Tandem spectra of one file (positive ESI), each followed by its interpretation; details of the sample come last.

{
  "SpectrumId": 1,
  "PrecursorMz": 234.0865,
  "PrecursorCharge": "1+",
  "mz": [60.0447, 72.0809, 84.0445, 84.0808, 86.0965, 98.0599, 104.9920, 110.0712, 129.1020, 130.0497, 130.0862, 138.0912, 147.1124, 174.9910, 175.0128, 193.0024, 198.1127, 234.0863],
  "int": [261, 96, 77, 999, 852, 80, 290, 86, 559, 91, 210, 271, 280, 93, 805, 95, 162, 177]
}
Ion formula C7H18NNaO4P+; adduct and structure open. This ion alone may not settle the call. Retention time: 0.3 min.
Assigned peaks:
60.0447 = C2H6NO+ (loss of C5H12NaO3P)
72.0809 = C4H10N+ (loss of C3H8NaO4P)
84.0445 = C4H6NO+ (loss of C3H12NaO3P)
84.0808 = C5H10N+ (loss of C2H8NaO4P)
86.0965 = C5H12N+ (loss of C2H6NaO4P)
98.0599 = C5H8NO+ (loss of C2H10NaO3P)
175.0128 = C4H9NaO4P+ (loss of C3H9N)
234.0863 = C7H18NNaO4P+ (precursor)

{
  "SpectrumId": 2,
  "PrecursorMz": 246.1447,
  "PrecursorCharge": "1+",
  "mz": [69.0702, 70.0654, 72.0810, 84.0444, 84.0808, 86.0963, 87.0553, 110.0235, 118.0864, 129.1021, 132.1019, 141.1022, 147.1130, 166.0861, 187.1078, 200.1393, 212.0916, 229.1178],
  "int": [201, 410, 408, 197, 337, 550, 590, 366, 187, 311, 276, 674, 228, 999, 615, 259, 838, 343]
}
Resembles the [M+H]+ spectrum of aspartylleucine (CC(C)CC(NC(=O)C(N)CC(=O)O)C(=O)O, m/z 247.1288); the precursor differs by +HN -O. Formula C10H19N3O4, [M+H]+. The link is tentative. Retention time: 0.6 min.
Assigned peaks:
69.0702 = C5H9+ (loss of C5H11N3O4)
70.0654 = C4H8N+ (loss of C6H12N2O4)
72.0810 = C4H10N+ (loss of C6H10N2O4)
84.0444 = C4H6NO+ (loss of C6H14N2O3)
84.0808 = C5H10N+ (loss of C5H10N2O4)
86.0963 = C5H12N+ (loss of C5H8N2O4)
87.0553 = C3H7N2O+ (loss of C7H13NO3)
110.0235 = C5H4NO2+ (loss of C5H16N2O2)
129.1021 = C6H13N2O+ (loss of C4H7NO3)
132.1019 = C6H14NO2+ (loss of C4H6N2O2)
141.1022 = C7H13N2O+ (loss of C3H7NO3)
166.0861 = C9H12NO2+ (loss of CH8N2O2)
187.1078 = C8H15N2O3+ (loss of C2H5NO)
200.1393 = C9H18N3O2+ (loss of CH2O2)
229.1178 = C10H17N2O4+ (loss of NH3)

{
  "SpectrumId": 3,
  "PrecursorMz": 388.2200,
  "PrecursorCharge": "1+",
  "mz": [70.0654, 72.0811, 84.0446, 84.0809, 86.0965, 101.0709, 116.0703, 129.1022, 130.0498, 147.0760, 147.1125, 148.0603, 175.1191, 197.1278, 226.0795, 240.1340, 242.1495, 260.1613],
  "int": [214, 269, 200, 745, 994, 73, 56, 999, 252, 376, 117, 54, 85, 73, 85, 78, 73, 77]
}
Ion formula C16H30N5O6+; adduct and structure open. Class: Polypeptides. Retention time: 0.5 min.
Assigned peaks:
70.0654 = C4H8N+
72.0811 = C4H10N+
84.0446 = C4H6NO+
84.0809 = C5H10N+
86.0965 = C5H12N+
101.0709 = C4H9N2O+
116.0703 = C5H10NO2+
129.1022 = C6H13N2O+
130.0498 = C5H8NO3+
147.0760 = C5H11N2O3+
147.1125 = C6H15N2O2+
148.0603 = C5H10NO4+
175.1191 = C6H15N4O2+
197.1278 = C10H17N2O2+ (loss of C6H13N3O4)
240.1340 = C11H18N3O3+ (loss of C5H12N2O3)
242.1495 = C11H20N3O3+ (loss of C5H10N2O3)

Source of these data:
Species: Rattus
MS platform: Q Exactive
Preparation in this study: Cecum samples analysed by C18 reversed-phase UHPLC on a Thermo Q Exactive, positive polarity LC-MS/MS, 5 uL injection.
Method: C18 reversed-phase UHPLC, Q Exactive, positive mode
Material: cecum
Data set: SEED - Rat Cecum
MassIVE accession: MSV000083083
